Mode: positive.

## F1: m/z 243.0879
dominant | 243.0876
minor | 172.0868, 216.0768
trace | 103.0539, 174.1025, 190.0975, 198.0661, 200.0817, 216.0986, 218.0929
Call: C12H10N4O2, seen as [M+H]+. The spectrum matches lumichrome, Cc1cc2nc3[nH]c(=O)[nH]c(=O)c3nc2cc1C (MSI level 2). Observed at 197 s.
Peak assignments: 243.0876 precursor; 216.0768 C11H10N3O2+ (HCN lost); 200.0817 C11H10N3O+ (HNCO lost); 198.0661 C11H8N3O+ (CH3NO lost); 172.0868 C10H10N3+ (C2HNO2 lost)

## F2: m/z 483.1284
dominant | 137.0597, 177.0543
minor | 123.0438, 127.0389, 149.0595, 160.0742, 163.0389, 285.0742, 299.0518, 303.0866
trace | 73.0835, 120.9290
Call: Likely formula C25H22O10 ([M+H]+, ion C25H23O10+). Observed at 200 s.
Peak assignments: 303.0866 C16H15O6+; 177.0543 C10H9O3+; 163.0389 C9H7O3+; 149.0595 C9H9O2+; 137.0597 C8H9O2+; 127.0389 C6H7O3+; 123.0438 C7H7O2+

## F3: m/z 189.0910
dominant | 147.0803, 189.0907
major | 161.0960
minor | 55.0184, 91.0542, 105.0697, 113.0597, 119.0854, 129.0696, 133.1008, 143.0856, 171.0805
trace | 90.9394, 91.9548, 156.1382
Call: The ion is C12H13O2+. Observed at 202 s.
Peak assignments: 189.0907 precursor; 171.0805 C12H11O+ (H2O lost); 161.0960 C11H13O+ (CO lost); 147.0803 C10H11O+ (C2H2O lost); 143.0856 C11H11+ (CH2O2 lost); 133.1008 C10H13+ (C2O2 lost); 129.0696 C10H9+ (C2H4O2 lost); 119.0854 C9H11+ (C3H2O2 lost); 113.0597 C6H9O2+ (C6H4 lost); 105.0697 C8H9+ (C4H4O2 lost); 91.0542 C7H7+ (C5H6O2 lost); 55.0184 C3H3O+

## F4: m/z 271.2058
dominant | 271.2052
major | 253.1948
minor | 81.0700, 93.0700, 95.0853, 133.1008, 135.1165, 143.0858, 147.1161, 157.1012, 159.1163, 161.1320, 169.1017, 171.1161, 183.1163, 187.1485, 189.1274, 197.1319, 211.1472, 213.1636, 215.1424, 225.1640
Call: The ion is C19H27O+. Observed at 204 s.
Peak assignments: 271.2052 precursor; 253.1948 C19H25+ (H2O lost); 225.1640 C17H21+ (C2H6O lost); 215.1424 C15H19O+ (C4H8 lost); 213.1636 C16H21+ (C3H6O lost); 211.1472 C16H19+ (C3H8O lost); 197.1319 C15H17+ (C4H10O lost); 189.1274 C13H17O+ (C6H10 lost); 187.1485 C14H19+ (C5H8O lost); 183.1163 C14H15+ (C5H12O lost); 171.1161 C13H15+; 169.1017 C13H13+; 161.1320 C12H17+; 159.1163 C12H15+; 157.1012 C12H13+; 147.1161 C11H15+; 143.0858 C11H11+; 135.1165 C10H15+; 133.1008 C10H13+; 95.0853 C7H11+; 93.0700 C7H9+; 81.0700 C6H9+

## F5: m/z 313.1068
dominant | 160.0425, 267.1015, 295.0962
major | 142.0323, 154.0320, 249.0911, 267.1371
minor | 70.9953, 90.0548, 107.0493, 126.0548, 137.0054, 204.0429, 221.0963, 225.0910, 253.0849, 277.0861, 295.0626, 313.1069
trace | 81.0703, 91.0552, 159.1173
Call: The ion is C18H17O5+. Observed at 207 s.
Peak assignments: 313.1069 precursor; 295.0962 C18H15O4+ (H2O lost); 277.0861 C18H13O3+ (2 H2O lost); 267.1015 C17H15O3+ (CH2O2 lost); 249.0911 C17H13O2+ (CH2O2 + H2O lost); 225.0910 C15H13O2+ (C3H4O3 lost); 221.0963 C16H13O+ (C2H4O4 lost); 107.0493 C7H7O+

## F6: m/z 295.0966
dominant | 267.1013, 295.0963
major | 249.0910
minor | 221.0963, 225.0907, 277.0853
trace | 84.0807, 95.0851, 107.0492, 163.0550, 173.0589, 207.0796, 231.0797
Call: The ion is C18H15O4+. Observed at 207 s.
Peak assignments: 295.0963 precursor; 277.0853 C18H13O3+ (H2O lost); 267.1013 C17H15O3+ (CO lost); 249.0910 C17H13O2+ (CH2O2 lost); 225.0907 C15H13O2+ (C3H2O2 lost); 221.0963 C16H13O+ (C2H2O3 lost); 207.0796 C15H11O+ (C3H4O3 lost); 173.0589 C11H9O2+; 107.0492 C7H7O+

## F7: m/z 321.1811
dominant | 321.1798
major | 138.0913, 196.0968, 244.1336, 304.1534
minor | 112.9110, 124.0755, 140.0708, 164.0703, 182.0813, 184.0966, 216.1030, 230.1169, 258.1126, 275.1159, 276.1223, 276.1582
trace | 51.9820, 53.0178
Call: Best ion formula, uncertain: C17H25N2O4+. Observed at 208 s.
Peak assignments: 321.1798 precursor; 304.1534 C17H22NO4+ (NH3 lost); 276.1223 C15H18NO4+ (C2H7N lost); 275.1159 C15H17NO4+•; 258.1126 C15H16NO3+ (C2H9NO lost); 244.1336 C15H18NO2+ (C2H7NO2 lost); 230.1169 C14H16NO2+ (C3H9NO2 lost); 196.0968 C10H14NO3+; 184.0966 C9H14NO3+; 182.0813 C9H12NO3+; 164.0703 C9H10NO2+; 140.0708 C7H10NO2+; 138.0913 C8H12NO+; 124.0755 C7H10NO+

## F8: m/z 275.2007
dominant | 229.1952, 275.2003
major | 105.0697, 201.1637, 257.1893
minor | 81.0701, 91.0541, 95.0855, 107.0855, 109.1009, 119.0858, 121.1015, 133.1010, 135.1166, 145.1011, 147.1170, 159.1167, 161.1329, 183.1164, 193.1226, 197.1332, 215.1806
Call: The ion is C18H27O2+. Observed at 208 s.
Peak assignments: 275.2003 precursor; 257.1893 C18H25O+ (H2O lost); 229.1952 C17H25+ (CH2O2 lost); 201.1637 C15H21+ (C3H6O2 lost); 197.1332 C15H17+ (C3H10O2 lost); 193.1226 C12H17O2+ (C6H10 lost); 161.1329 C12H17+; 159.1167 C12H15+; 147.1170 C11H15+; 145.1011 C11H13+; 135.1166 C10H15+; 133.1010 C10H13+; 121.1015 C9H13+; 119.0858 C9H11+; 109.1009 C8H13+; 107.0855 C8H11+; 105.0697 C8H9+; 95.0855 C7H11+; 91.0541 C7H7+; 81.0701 C6H9+

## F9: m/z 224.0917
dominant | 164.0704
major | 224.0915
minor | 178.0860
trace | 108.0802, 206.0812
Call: The ion is C11H14NO4+. Observed at 211 s.
Peak assignments: 224.0915 precursor; 206.0812 C11H12NO3+ (H2O lost); 178.0860 C10H12NO2+ (CH2O2 lost); 164.0704 C9H10NO2+ (C2H4O2 lost)

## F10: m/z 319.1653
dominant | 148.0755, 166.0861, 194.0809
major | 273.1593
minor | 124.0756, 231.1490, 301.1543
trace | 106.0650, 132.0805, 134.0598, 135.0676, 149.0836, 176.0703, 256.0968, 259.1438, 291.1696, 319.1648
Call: Likely formula C17H22N2O4 ([M+H]+, ion C17H23N2O4+). Observed at 211 s.
Peak assignments: 319.1648 precursor; 301.1543 C17H21N2O3+ (H2O lost); 273.1593 C16H21N2O2+ (CH2O2 lost); 231.1490 C14H19N2O+ (C3H4O3 lost); 194.0809 C10H12NO3+; 176.0703 C10H10NO2+; 166.0861 C9H12NO2+; 148.0755 C9H10NO+; 124.0756 C7H10NO+

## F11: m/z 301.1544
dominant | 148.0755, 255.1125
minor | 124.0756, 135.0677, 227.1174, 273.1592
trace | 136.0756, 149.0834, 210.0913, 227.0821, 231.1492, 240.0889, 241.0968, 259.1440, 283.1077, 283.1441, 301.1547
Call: The ion is C17H21N2O3+. Observed at 212 s.
Peak assignments: 301.1547 precursor; 273.1592 C16H21N2O2+ (CO lost); 259.1440 C15H19N2O2+ (C2H2O lost); 255.1125 C15H15N2O2+ (C2H6O lost); 227.1174 C14H15N2O+ (C3H6O2 lost); 227.0821 C13H11N2O2+ (C4H10O lost); 148.0755 C9H10NO+; 124.0756 C7H10NO+

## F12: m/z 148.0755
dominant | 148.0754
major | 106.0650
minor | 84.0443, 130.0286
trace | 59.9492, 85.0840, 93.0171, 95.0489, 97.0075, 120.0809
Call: The ion is C9H10NO+. Observed at 213 s.
Chance of each structure for C9H11NO2 [M+H-H2O]+: 3-(4-Aminophenyl)propionic acid, Nc1ccc(CCC(=O)O)cc1, p=0.23; none of these, p=0.77
Peak assignments: 148.0754 precursor; 120.0809 C8H10N+ (CO lost); 106.0650 C7H8N+ (C2H2O lost); 95.0489 C6H7O+ (C3H3N lost); 84.0443 C4H6NO+ (C5H4 lost)

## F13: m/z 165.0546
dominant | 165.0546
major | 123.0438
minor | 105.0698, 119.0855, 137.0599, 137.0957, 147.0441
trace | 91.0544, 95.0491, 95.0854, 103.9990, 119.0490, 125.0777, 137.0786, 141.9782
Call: The ion is C9H9O3+. Observed at 215 s.
Peak assignments: 165.0546 precursor; 147.0441 C9H7O2+ (H2O lost); 137.0599 C8H9O2+ (CO lost); 123.0438 C7H7O2+ (C2H2O lost); 119.0490 C8H7O+ (CH2O2 lost); 95.0491 C6H7O+ (C3H2O2 lost); 91.0544 C7H7+ (C2H2O3 lost)

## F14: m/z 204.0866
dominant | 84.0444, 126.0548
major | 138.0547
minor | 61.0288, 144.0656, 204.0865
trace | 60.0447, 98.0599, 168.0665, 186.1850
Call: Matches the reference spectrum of N-acetylglucosamine. Formula C8H15NO6, ion [M+H-H2O]+, structure CC(=O)NC1C(O)OC(CO)C(O)C1O. Observed at 219 s.
Peak assignments: 204.0865 precursor; 144.0656 C6H10NO3+ (C2H4O2 lost); 138.0547 C7H8NO2+ (CH6O3 lost); 126.0548 C6H8NO2+ (C2H6O3 lost); 98.0599 C5H8NO+; 84.0444 C4H6NO+; 61.0288 C2H5O2+; 60.0447 C2H6NO+

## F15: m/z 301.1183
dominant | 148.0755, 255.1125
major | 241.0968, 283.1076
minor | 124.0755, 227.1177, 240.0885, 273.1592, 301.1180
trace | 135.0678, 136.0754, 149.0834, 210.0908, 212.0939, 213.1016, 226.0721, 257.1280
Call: Likely formula C16H16N2O4 ([M+H]+, ion C16H17N2O4+). Observed at 219 s.
Peak assignments: 301.1180 precursor; 283.1076 C16H15N2O3+ (H2O lost); 255.1125 C15H15N2O2+ (CH2O2 lost); 241.0968 C14H13N2O2+ (C2H4O2 lost); 227.1177 C14H15N2O+ (C2H2O3 lost); 148.0755 C9H10NO+; 124.0755 C7H10NO+

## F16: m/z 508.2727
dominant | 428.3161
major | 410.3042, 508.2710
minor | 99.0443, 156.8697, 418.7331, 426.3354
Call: The ion is C27H42NO6S+. Likely class: Steroids and steroid derivatives. Observed at 222 s.
Peak assignments: 508.2710 precursor; 428.3161 C27H42NO3+ (SO3 lost); 410.3042 C27H40NO2+ (H2O4S lost); 99.0443 C5H7O2+

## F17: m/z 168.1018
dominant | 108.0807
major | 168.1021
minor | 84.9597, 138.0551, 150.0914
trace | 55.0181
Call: The ion is C9H14NO2+. Observed at 222 s.
Peak assignments: 168.1021 precursor; 150.0914 C9H12NO+ (H2O lost); 138.0551 C7H8NO2+ (C2H6 lost); 108.0807 C7H10N+ (C2H4O2 lost)

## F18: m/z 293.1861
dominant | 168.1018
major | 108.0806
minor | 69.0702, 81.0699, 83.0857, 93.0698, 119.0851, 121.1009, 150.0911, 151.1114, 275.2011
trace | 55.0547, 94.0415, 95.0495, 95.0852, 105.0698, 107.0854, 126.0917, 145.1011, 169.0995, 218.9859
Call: The ion is C16H25N2O3+. Observed at 222 s.
Peak assignments: 168.1018 C9H14NO2+; 151.1114 C10H15O+; 150.0911 C9H12NO+; 145.1011 C11H13+; 121.1009 C9H13+; 119.0851 C9H11+; 108.0806 C7H10N+; 107.0854 C8H11+; 93.0698 C7H9+; 83.0857 C6H11+; 81.0699 C6H9+; 69.0702 C5H9+; 55.0547 C4H7+

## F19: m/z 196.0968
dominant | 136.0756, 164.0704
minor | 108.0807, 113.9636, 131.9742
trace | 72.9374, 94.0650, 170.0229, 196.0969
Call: The ion is C10H14NO3+. Observed at 223 s.
Peak assignments: 196.0969 precursor; 164.0704 C9H10NO2+ (CH4O lost); 136.0756 C8H10NO+ (C2H4O2 lost); 108.0807 C7H10N+ (C3H4O3 lost)

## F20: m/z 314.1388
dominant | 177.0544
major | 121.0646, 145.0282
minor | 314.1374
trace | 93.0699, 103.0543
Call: The ion is C18H20NO4+. Observed at 223 s.
Peak assignments: 314.1374 precursor; 177.0544 C10H9O3+; 145.0282 C9H5O2+; 121.0646 C8H9O+

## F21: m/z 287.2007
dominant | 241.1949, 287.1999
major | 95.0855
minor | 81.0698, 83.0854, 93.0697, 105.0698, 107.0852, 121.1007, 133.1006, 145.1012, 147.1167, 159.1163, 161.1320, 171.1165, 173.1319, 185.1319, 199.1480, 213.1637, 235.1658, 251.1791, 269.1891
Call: The ion is C19H27O2+. Observed at 224 s.
Peak assignments: 287.1999 precursor; 269.1891 C19H25O+ (H2O lost); 251.1791 C19H23+ (2 H2O lost); 241.1949 C18H25+ (CH2O2 lost); 213.1637 C16H21+ (C3H6O2 lost); 199.1480 C15H19+ (C4H8O2 lost); 185.1319 C14H17+; 173.1319 C13H17+; 171.1165 C13H15+; 161.1320 C12H17+; 159.1163 C12H15+; 147.1167 C11H15+; 145.1012 C11H13+; 133.1006 C10H13+; 121.1007 C9H13+; 107.0852 C8H11+; 105.0698 C8H9+; 95.0855 C7H11+; 93.0697 C7H9+; 83.0854 C6H11+; 81.0698 C6H9+

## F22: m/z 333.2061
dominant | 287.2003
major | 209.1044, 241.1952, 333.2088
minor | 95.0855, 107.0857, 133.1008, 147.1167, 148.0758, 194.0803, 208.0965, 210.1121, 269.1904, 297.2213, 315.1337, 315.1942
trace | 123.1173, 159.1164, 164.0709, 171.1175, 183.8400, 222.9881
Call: The ion is C20H29O4+. Observed at 224 s.
Peak assignments: 333.2088 precursor; 287.2003 C19H27O2+ (CH2O2 lost); 269.1904 C19H25O+ (CH2O2 + H2O lost); 241.1952 C18H25+ (C2H4O4 lost); 171.1175 C13H15+; 159.1164 C12H15+; 147.1167 C11H15+; 133.1008 C10H13+; 123.1173 C9H15+; 107.0857 C8H11+; 95.0855 C7H11+

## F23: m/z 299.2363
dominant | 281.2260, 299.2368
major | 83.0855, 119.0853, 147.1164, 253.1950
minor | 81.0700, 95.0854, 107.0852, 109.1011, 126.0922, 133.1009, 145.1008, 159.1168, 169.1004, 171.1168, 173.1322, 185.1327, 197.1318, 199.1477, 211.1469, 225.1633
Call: The ion is C21H31O+. Observed at 232 s.
Peak assignments: 299.2368 precursor; 281.2260 C21H29+ (H2O lost); 253.1950 C19H25+ (C2H6O lost); 225.1633 C17H21+ (C4H10O lost); 199.1477 C15H19+; 197.1318 C15H17+; 185.1327 C14H17+; 173.1322 C13H17+; 171.1168 C13H15+; 169.1004 C13H13+; 159.1168 C12H15+; 147.1164 C11H15+; 145.1008 C11H13+; 133.1009 C10H13+; 119.0853 C9H11+; 109.1011 C8H13+; 107.0852 C8H11+; 95.0854 C7H11+; 83.0855 C6H11+; 81.0700 C6H9+

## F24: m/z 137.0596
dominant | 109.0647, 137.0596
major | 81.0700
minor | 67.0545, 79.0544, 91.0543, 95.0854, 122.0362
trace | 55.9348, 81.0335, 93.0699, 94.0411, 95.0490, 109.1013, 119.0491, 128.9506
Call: The ion is C8H9O2+. Observed at 234 s.
Peak assignments: 137.0596 precursor; 119.0491 C8H7O+ (H2O lost); 109.0647 C7H9O+ (CO lost); 95.0490 C6H7O+ (C2H2O lost); 91.0543 C7H7+ (CH2O2 lost); 81.0700 C6H9+ (C2O2 lost); 79.0544 C6H7+ (C2H2O2 lost); 67.0545 C5H7+ (C3H2O2 lost)

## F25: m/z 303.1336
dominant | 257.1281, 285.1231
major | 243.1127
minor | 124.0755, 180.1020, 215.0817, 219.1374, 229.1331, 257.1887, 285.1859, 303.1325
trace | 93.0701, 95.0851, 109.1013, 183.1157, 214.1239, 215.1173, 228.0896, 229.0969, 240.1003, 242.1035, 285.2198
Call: Likely formula C16H18N2O4 ([M+H]+, ion C16H19N2O4+). Observed at 235 s.
Chance of each structure for C16H18N2O4 [M+H]+: C=CC1=C(C)C(=CC2=C(C)C(CCC(=O)O)C(=O)N2)NC1=O, p=0.38; C=CC1=C(C)C(=O)NC1=CC1=C(C)C(CCC(=O)O)C(=O)N1, p=0.35; none of these, p=0.27
Peak assignments: 303.1325 precursor; 285.1231 C16H17N2O3+ (H2O lost); 257.1281 C15H17N2O2+ (CH2O2 lost); 243.1127 C14H15N2O2+ (C2H4O2 lost); 229.1331 C14H17N2O+ (C2H2O3 lost); 229.0969 C13H13N2O2+ (C3H6O2 lost); 219.1374 C14H19O2+ (C2N2O2 lost); 215.0817 C12H11N2O2+ (C4H8O2 lost); 180.1020 C10H14NO2+; 124.0755 C7H10NO+

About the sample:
Source given for the study: environmental samples
Mass spectrometer: Q Exactive
Study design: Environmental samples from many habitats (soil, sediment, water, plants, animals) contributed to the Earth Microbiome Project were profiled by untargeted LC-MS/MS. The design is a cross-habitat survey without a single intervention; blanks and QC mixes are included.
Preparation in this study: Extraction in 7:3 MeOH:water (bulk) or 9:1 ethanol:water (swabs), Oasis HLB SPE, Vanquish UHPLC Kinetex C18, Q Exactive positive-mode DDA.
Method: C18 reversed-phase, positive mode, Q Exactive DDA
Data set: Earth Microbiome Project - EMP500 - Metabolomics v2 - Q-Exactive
